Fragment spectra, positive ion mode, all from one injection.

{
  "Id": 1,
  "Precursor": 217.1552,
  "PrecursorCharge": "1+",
  "peak_list": [[79.0544,99,"C6H7+ (loss of C4H14N2O3)"],[81.0701,112,"C6H9+ (loss of C4H12N2O3)"],[83.0493,141,"C5H7O+ (loss of C5H14N2O2)"],[84.9598,151],[85.0398,379,"C3H5N2O+ (loss of C7H16O2)"],[85.1012,66,"C6H13+ (loss of C4H8N2O3)"],[87.0554,96,"C3H7N2O+ (loss of C7H14O2)"],[89.0346,561,"C2H5N2O2+ (loss of C8H16O)"],[93.0698,235,"C7H9+ (loss of C3H12N2O3)"],[95.0856,122,"C7H11+ (loss of C3H10N2O3)"],[97.0647,84,"C6H9O+ (loss of C4H12N2O2)"],[111.0444,38],[112.0395,84,"C5H6NO2+ (loss of C5H15NO)"],[113.0959,56,"C7H13O+ (loss of C3H8N2O2)"],[121.1011,159,"C9H13+ (loss of CH8N2O3)"],[128.1433,189,"C8H18N+ (loss of C2H3NO3)"],[138.1276,214,"C9H16N+ (loss of CH5NO3)"],[139.1116,341,"C9H15O+ (loss of CH6N2O2)"],[147.0332,71],[155.0702,56],[156.1384,1000,"C9H18NO+ (loss of CH3NO2)"],[170.9636,57],[173.0807,41],[182.1176,61,"C10H16NO2+ (loss of H2O + NH3)"],[189.0434,184],[199.1454,122],[207.0546,110],[217.1549,972,"precursor"]]
}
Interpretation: Likely formula C10H20N2O3 ([M+H]+, ion C10H21N2O3+). Retention time: 6.8 min.

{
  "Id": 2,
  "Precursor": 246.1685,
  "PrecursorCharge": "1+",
  "peak_list": [[93.0701,63,"C7H9+ (loss of C5H15NO4)"],[95.0492,593,"C6H7O+ (loss of C6H17NO3)"],[95.0855,106,"C7H11+ (loss of C5H13NO4)"],[99.0440,1000,"C5H7O2+ (loss of C7H17NO2)"],[109.0648,318,"C7H9O+ (loss of C5H15NO3)"],[112.0755,59],[123.0806,93,"C8H11O+ (loss of C4H13NO3)"],[128.9141,77],[133.1004,127,"C10H13+ (loss of C2H11NO4)"],[135.0802,452,"C9H11O+ (loss of C3H13NO3)"],[151.1115,156,"C10H15O+ (loss of C2H9NO3)"],[153.0910,499,"C9H13O2+ (loss of C3H11NO2)"],[165.0916,76,"C10H13O2+ (loss of C2H11NO2)"],[169.1220,513,"C10H17O2+ (loss of C2H7NO2)"],[175.1110,87,"C12H15O+ (loss of H9NO3)"],[176.9716,87],[183.1011,268,"C10H15O3+ (loss of C2H9NO)"],[193.1220,262,"C12H17O2+ (loss of 2 H2O + NH3)"],[202.0442,64],[211.1328,729,"C12H19O3+ (loss of H2O + NH3)"],[228.1019,109],[228.1383,125]]
}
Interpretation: Likely formula C12H20O4 ([M+NH4]+, ion C12H24NO4+). Retention time: 6.7 min.
Candidates for C12H20O4 [M+NH4]+, with the chance of each: CC(=O)CCC(=O)CCCCCCC(=O)O (in silico): 0.11 | not listed: 0.89

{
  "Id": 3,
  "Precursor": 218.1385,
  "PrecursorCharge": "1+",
  "peak_list": [[93.0700,22],[95.0855,34],[99.0440,281,"C5H7O2+ (loss of C5H13NO2)"],[109.1011,21],[119.0854,27],[123.0804,66,"C8H11O+ (loss of C2H9NO3)"],[125.0597,37],[127.0754,71,"C7H11O2+ (loss of C3H9NO2)"],[137.0962,78,"C9H13O+ (loss of CH7NO3)"],[141.0908,46,"C8H13O2+ (loss of C2H7NO2)"],[147.0800,27],[155.1066,135,"C9H15O2+ (loss of CH5NO2)"],[165.0911,252,"C10H13O2+ (loss of 2 H2O + NH3)"],[176.9720,30],[183.1016,1000,"C10H15O3+ (loss of H2O + NH3)"],[200.1284,22]]
}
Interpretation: Ion formula C10H20NO4+; adduct and structure open. Retention time: 6.5 min.

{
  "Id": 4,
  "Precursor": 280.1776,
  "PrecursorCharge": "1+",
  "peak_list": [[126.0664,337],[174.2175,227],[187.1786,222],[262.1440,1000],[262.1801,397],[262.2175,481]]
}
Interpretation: Unknown. Retention time: 6.7 min.

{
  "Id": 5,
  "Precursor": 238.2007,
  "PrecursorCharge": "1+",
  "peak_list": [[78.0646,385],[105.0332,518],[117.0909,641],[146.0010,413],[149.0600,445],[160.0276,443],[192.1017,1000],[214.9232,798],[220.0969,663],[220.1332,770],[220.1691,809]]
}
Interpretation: Unknown. Retention time: 6.7 min.

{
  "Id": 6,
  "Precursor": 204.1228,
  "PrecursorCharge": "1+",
  "peak_list": [[81.0699,47,"C6H9+ (loss of C3H9NO4)"],[84.0446,49,"C4H6NO+ (loss of C5H12O3)"],[84.9597,34],[88.0392,30],[93.0697,28],[95.0855,881,"C7H11+ (loss of C2H7NO4)"],[96.0441,41,"C5H6NO+ (loss of C4H12O3)"],[97.0286,47,"C5H5O2+ (loss of C4H13NO2)"],[98.0966,38],[109.0646,202,"C7H9O+ (loss of C2H9NO3)"],[114.0547,32],[123.0805,116,"C8H11O+ (loss of CH7NO3)"],[123.1165,37],[126.0549,99,"C6H8NO2+ (loss of C3H10O2)"],[138.0548,119,"C7H8NO2+ (loss of C2H10O2)"],[139.9823,47],[141.0910,432,"C8H13O2+ (loss of CH5NO2)"],[144.0663,23],[144.1020,117,"C7H14NO2+ (loss of C2H4O2)"],[145.0648,39],[151.0758,39],[151.1122,40],[158.1177,469,"C8H16NO2+ (loss of CH2O2)"],[159.1015,1000,"C8H15O3+ (loss of CH3NO)"],[169.0857,213,"C9H13O3+ (loss of H2O + NH3)"],[169.1227,22],[186.0547,82],[187.0966,48,"C9H15O4+ (loss of NH3)"]]
}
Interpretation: Ion formula C9H18NO4+; adduct and structure open. Retention time: 6.5 min.

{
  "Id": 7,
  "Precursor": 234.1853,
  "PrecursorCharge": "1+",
  "peak_list": [[160.1121,178,"C11H14N+ (loss of C4H10O)"],[161.1198,22],[174.1277,23],[216.1748,1000,"C15H22N+ (loss of H2O)"],[234.1852,425,"precursor"]]
}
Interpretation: Likely formula C15H23NO ([M+H]+, ion C15H24NO+). Retention time: 6.5 min.
Candidates for C15H23NO [M+H]+, with the chance of each: Cananodine, Cc1ccc2c(n1)CC(C(C)(C)O)CCC2C: 0.10 | not listed: 0.90

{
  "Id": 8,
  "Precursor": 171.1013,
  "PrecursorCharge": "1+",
  "peak_list": [[79.0544,106,"C6H7+ (loss of C3H8O3)"],[81.0700,108,"C6H9+ (loss of C3H6O3)"],[83.0493,115,"C5H7O+ (loss of C4H8O2)"],[83.0857,148,"C6H11+ (loss of C3H4O3)"],[87.0441,338,"C4H7O2+ (loss of C5H8O)"],[88.9527,251],[89.0710,288],[93.0700,200,"C7H9+ (loss of C2H6O3)"],[95.0492,38],[97.0648,43,"C6H9O+ (loss of C3H6O2)"],[97.1012,92,"C7H13+ (loss of C2H2O3)"],[101.0595,30],[106.9632,71],[107.0855,329,"C8H11+ (loss of CH2O2 + H2O)"],[109.0645,28],[109.1012,216,"C8H13+ (loss of CH2O3)"],[111.0442,42,"C6H7O2+ (loss of C3H8O)"],[111.0805,516,"C7H11O+ (loss of C2H4O2)"],[115.0390,134,"C5H7O3+ (loss of C4H8)"],[124.9738,38],[125.0596,44,"C7H9O2+ (loss of C2H6O)"],[125.0961,1000,"C8H13O+ (loss of CH2O2)"],[135.0802,158,"C9H11O+ (loss of 2 H2O)"],[135.1167,33],[153.0292,38],[153.0910,691,"C9H13O2+ (loss of H2O)"],[171.1015,324,"precursor"]]
}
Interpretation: Likely formula C9H14O3 ([M+H]+, ion C9H15O3+). Retention time: 6.6 min.
